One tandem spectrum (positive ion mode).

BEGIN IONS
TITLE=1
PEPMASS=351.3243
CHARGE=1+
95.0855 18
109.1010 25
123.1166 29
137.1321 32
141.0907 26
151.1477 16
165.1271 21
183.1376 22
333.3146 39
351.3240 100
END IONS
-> Ion formula probably C23H43O2+. RT = 2146 s.
Peaks:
- 351.3240 precursor
- 333.3146 C23H41O+ (H2O lost)
- 183.1376 C11H19O2+
- 165.1271 C11H17O+
- 151.1477 C11H19+
- 141.0907 C8H13O2+
- 137.1321 C10H17+
- 123.1166 C9H15+
- 109.1010 C8H13+
- 95.0855 C7H11+

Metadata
Sample origin: Homo sapiens
MS platform: LTQ Orbitrap Velos
Treatment: mock infection (control)
Material: primary lung fibroblasts
Time: 24 h
Method: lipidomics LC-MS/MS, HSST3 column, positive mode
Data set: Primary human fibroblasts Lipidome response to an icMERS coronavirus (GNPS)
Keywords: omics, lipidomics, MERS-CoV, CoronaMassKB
